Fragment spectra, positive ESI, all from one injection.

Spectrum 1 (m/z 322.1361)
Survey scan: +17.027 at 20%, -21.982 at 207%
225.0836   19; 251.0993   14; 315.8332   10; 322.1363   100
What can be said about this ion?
Composition C13H21N3NaO5+; not identified further. Retention 4.2 min. CE 35.
Annotated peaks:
- 225.0836: C8H14N2NaO4+
- 251.0993: C10H16N2NaO4+
- 322.1363: precursor
Ranked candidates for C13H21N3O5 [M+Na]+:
- CC(N)C(=O)N1CC(O)CC1C(=O)N1CCCC1C(=O)O (in silico): 0.10
- Ser-Pro-Pro, NC(CO)C(=O)N1CCCC1C(=O)N1CCCC1C(=O)O: 0.08
- CNCC(=O)N1CC(O)CC1C(=O)N1CCCC1C(=O)O (in silico): 0.04
- something else: 0.78

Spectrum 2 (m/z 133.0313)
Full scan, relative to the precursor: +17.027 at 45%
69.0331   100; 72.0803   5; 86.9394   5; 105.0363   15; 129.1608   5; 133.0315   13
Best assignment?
Composition C5H9O2S+; not identified further. Retention 4.2 min. CE 35.
Annotated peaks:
- 69.0331: C4H5O+
- 105.0363: C4H9OS+
- 133.0315: precursor

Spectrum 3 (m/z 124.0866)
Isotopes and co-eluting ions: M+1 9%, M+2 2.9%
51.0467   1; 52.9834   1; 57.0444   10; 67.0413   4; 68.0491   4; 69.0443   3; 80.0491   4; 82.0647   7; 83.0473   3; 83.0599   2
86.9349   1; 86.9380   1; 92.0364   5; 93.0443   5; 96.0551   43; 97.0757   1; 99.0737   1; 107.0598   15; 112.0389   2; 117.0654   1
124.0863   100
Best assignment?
Composition C6H10N3+; not identified further. Retention 4.3 min. CE 35.
Annotated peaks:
- 57.0444: C2H5N2+
- 68.0491: C4H6N+
- 69.0443: C3H5N2+
- 80.0491: C5H6N+
- 82.0647: C5H8N+
- 83.0599: C4H7N2+
- 92.0364: C5H4N2+•
- 93.0443: C5H5N2+
- 96.0551: C4H6N3+
- 107.0598: C6H7N2+
- 124.0863: precursor

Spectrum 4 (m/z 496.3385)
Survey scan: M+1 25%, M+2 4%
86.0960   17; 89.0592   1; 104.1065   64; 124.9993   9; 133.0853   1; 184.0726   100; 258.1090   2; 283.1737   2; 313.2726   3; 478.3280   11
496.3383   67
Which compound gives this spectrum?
LPC 16:0, C24H50NO7P, [M+H]+; lysophosphatidylcholine by its class-specific fragments. Retention 4.3 min. CE 35.
Annotated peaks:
- 86.0960: C5H12N+
- 104.1065: C5H14NO+
- 124.9993: C2H6O4P+
- 184.0726: C5H15NO4P+
- 478.3280: C24H49NO6P+
- 496.3383: precursor

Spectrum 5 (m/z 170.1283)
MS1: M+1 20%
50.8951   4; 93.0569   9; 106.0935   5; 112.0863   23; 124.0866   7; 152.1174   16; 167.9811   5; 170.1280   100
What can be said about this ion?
Likely formula C8H15N3O ([M+H]+, ion C8H16N3O+). Retention 4.3 min. CE 35.
Annotated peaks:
- 93.0569: C6H7N+•
- 112.0863: C5H10N3+
- 124.0866: C6H10N3+
- 152.1174: C8H14N3+
- 170.1280: precursor

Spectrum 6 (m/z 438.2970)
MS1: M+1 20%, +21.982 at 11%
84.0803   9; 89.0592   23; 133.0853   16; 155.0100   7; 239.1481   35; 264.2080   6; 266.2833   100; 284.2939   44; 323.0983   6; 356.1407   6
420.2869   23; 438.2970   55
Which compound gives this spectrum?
Tentative: LPE O-16:1 (C21H44NO6P, [M+H]+). Belongs to ether lysophosphatidylethanolamine. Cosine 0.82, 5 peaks. Retention 4.4 min. CE 35.
Annotated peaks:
- 266.2833: C18H36N+
- 284.2939: C18H38NO+
- 438.2970: precursor

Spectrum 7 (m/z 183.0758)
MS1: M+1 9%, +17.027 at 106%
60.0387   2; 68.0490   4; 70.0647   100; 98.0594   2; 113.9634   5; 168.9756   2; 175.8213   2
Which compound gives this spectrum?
Composition C8H11N2O3+; not identified further. Retention 4.4 min. CE 35.
Annotated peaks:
- 68.0490: C4H6N+
- 70.0647: C4H8N+

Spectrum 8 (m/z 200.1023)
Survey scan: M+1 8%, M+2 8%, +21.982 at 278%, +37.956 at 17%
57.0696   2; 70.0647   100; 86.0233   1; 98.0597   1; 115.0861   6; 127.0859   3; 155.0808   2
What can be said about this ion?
Likely formula C8H13N3O3 ([M+H]+, ion C8H14N3O3+). Class: Carboxylic acids and derivatives. Retention 4.5 min. CE 35.
Annotated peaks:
- 70.0647: C4H8N+
- 115.0861: C5H11N2O+
Ranked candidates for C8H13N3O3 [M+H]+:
- 1-(2-formamidoacetyl)pyrrolidine-2-carboxamide, NC(=O)C1CCCN1C(=O)CNC=O: 0.42
- something else: 0.58

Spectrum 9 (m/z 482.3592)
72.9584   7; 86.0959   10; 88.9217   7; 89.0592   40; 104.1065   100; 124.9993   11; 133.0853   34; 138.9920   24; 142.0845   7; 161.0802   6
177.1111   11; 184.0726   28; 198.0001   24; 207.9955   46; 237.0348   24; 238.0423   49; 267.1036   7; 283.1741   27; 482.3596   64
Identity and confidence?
Likely formula C24H52NO6P ([M+H]+, ion C24H53NO6P+). Class: Glycerophospholipids. Retention 4.5 min. CE 35.
Annotated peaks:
- 86.0959: C5H12N+
- 104.1065: C5H14NO+
- 124.9993: C2H6O4P+
- 184.0726: C5H15NO4P+
- 482.3596: precursor

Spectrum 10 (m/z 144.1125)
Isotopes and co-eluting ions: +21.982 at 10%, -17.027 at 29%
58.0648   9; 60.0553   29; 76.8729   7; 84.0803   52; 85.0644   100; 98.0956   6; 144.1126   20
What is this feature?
Likely formula C6H13N3O ([M+H]+, ion C6H14N3O+). Retention 4.6 min. CE 35.
Annotated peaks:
- 58.0648: C3H8N+
- 84.0803: C5H10N+
- 85.0644: C5H9O+
- 144.1126: precursor
Ranked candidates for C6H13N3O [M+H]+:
- 2-(4-oxopentyl)guanidine, CC(=O)CCCN=C(N)N: 0.28
- something else: 0.72

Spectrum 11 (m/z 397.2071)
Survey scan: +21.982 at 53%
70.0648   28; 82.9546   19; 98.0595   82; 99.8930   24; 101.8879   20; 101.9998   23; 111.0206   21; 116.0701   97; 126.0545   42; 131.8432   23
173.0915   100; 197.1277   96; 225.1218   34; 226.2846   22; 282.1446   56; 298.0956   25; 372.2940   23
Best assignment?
Likely formula C18H28N4O6 ([M+H]+, ion C18H29N4O6+). Class: Polypeptides. Retention 4.6 min. CE 35.
Annotated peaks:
- 70.0648: C4H8N+
- 98.0595: C5H8NO+
- 116.0701: C5H10NO2+
- 126.0545: C6H8NO2+
- 173.0915: C7H13N2O3+
- 197.1277: C10H17N2O2+
- 225.1218: C11H17N2O3+
- 282.1446: C15H22O5+•
Ranked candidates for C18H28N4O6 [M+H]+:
- CC(C)C(NC(=O)C1CCCN1C=O)C(=O)NCC(=O)N1CCCC1C(=O)O (in silico): 0.20
- something else: 0.80

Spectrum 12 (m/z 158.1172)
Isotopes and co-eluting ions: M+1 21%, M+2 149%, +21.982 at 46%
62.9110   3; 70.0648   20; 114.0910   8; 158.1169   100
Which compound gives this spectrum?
Composition C8H16NO2+; not identified further. Retention 4.6 min. CE 35.
Annotated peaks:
- 70.0648: C4H8N+
- 114.0910: C6H12NO+
- 158.1169: precursor

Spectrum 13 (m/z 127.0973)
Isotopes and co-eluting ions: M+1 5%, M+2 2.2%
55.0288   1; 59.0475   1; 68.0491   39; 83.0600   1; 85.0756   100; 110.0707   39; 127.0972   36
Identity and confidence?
Composition C5H11N4+; not identified further. Class: Organonitrogen compounds. Retention 4.7 min. CE 35.
Annotated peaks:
- 68.0491: C4H6N+
- 85.0756: C4H9N2+
- 110.0707: C5H8N3+
- 127.0972: precursor

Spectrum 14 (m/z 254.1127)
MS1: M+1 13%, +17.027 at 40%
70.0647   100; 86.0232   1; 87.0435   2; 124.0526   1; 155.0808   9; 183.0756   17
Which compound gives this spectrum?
Composition C11H16N3O4+; not identified further. Class: Carboxylic acids and derivatives. Retention 4.7 min. CE 35.
Annotated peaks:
- 70.0647: C4H8N+
- 155.0808: C7H11N2O2+
- 183.0756: C8H11N2O3+

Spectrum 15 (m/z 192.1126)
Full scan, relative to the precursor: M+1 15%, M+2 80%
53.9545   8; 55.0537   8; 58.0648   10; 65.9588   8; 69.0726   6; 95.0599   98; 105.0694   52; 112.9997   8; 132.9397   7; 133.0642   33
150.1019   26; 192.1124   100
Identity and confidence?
Composition C10H14N3O+; not identified further. Retention 4.8 min. CE 35.
Annotated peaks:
- 55.0537: C4H7+
- 58.0648: C3H8N+
- 95.0599: C5H7N2+
- 105.0694: C8H9+
- 133.0642: C9H9O+
- 150.1019: C8H12N3+
- 192.1124: precursor

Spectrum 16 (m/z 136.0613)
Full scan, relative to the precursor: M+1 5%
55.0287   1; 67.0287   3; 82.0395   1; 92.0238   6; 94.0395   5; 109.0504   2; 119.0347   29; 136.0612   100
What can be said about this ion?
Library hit: Adenine; C5H5N5; [M+H]+; Nc1ncnc2[nH]cnc12. Belongs to Organoheterocyclic compounds > Imidazopyrimidines. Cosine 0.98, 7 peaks. Retention 4.8 min. CE 35.
Annotated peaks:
- 55.0287: C2H3N2+
- 67.0287: C3H3N2+
- 82.0395: C3H4N3+
- 92.0238: C4H2N3+
- 94.0395: C4H4N3+
- 109.0504: C4H5N4+
- 119.0347: C5H3N4+
- 136.0612: precursor

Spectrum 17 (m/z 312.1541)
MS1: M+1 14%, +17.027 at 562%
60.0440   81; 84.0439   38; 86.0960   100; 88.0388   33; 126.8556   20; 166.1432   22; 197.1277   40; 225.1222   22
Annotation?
Composition C14H22N3O5+; not identified further. Retention 4.8 min. CE 35.
Annotated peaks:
- 60.0440: C2H6NO+
- 84.0439: C4H6NO+
- 86.0960: C5H12N+
- 88.0388: C3H6NO2+
- 197.1277: C10H17N2O2+
- 225.1222: C11H17N2O3+

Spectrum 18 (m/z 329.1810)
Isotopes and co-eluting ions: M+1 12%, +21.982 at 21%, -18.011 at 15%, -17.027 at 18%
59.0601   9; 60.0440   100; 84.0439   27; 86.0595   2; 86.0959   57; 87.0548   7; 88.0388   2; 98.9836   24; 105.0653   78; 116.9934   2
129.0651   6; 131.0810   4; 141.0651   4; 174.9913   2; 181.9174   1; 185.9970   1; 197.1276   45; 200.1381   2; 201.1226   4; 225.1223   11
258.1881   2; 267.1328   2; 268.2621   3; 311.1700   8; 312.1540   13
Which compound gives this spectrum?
Likely formula C14H24N4O5 ([M+H]+, ion C14H25N4O5+). Retention 4.8 min. CE 35.
Annotated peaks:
- 59.0601: C2H7N2+
- 60.0440: C2H6NO+
- 84.0439: C4H6NO+
- 86.0959: C5H12N+
- 87.0548: C3H7N2O+
- 105.0653: C3H9N2O2+
- 129.0651: C5H9N2O2+
- 131.0810: C5H11N2O2+
- 197.1276: C10H17N2O2+
- 225.1223: C11H17N2O3+
- 311.1700: C14H23N4O4+
- 312.1540: C14H22N3O5+
Ranked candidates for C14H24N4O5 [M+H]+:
- CC(C)CC(NC(=O)C1CCC(=O)N1)C(=O)NC(CO)C(N)=O (in silico): 0.15
- something else: 0.85

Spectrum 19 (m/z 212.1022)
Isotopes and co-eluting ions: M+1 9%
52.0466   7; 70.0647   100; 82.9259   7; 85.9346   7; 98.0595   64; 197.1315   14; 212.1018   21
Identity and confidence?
Composition C9H14N3O3+; not identified further. Retention 4.9 min. CE 35.
Annotated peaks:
- 70.0647: C4H8N+
- 98.0595: C5H8NO+
- 212.1018: precursor

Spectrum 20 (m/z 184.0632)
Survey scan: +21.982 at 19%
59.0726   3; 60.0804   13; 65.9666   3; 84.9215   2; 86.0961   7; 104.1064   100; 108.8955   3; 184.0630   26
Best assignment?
Composition C5H14NO4S+; not identified further. Class: Organic sulfuric acids and derivatives. Retention 5.0 min. CE 35.
Annotated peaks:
- 60.0804: C3H10N+
- 86.0961: C5H12N+
- 104.1064: C5H14NO+
- 184.0630: precursor

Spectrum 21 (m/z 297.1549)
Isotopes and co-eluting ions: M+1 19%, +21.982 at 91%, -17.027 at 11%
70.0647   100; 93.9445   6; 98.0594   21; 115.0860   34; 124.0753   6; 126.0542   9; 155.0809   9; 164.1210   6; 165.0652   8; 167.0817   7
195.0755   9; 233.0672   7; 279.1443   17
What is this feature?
Likely formula C13H20N4O4 ([M+H]+, ion C13H21N4O4+). Retention 5.0 min. CE 35.
Annotated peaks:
- 70.0647: C4H8N+
- 98.0594: C5H8NO+
- 115.0860: C5H11N2O+
- 124.0753: C7H10NO+
- 126.0542: C6H8NO2+
- 155.0809: C7H11N2O2+
- 165.0652: C8H9N2O2+
- 195.0755: C9H11N2O3+
- 279.1443: C13H19N4O3+
Ranked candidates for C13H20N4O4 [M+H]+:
- NC(=O)C1CCCN1C(=O)CNC(=O)C1CCCN1C=O (in silico): 0.13
- CC(NC(=O)C1CCC(=O)N1)C(=O)N1CCCC1C(N)=O: 0.04
- something else: 0.83

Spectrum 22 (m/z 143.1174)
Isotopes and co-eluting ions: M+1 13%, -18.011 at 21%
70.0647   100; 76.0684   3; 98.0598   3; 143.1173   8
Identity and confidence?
Composition C7H15N2O+; not identified further. Retention 5.0 min. CE 35.
Annotated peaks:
- 70.0647: C4H8N+
- 143.1173: precursor
Ranked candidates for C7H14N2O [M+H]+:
- N,N-dimethylpyrrolidine-2-carboxamide, CN(C)C(=O)C1CCCN1: 0.17
- something else: 0.83

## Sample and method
Source: Homo sapiens
MS platform: Obitrap ID-X Tribrid
This injection: time: 2-10 days (fresh, pre-placement); decomposition stage: Fresh; material: tibial bone; method: HILIC, positive ESI, metabolomics; clinical group: deceased body donor
Study: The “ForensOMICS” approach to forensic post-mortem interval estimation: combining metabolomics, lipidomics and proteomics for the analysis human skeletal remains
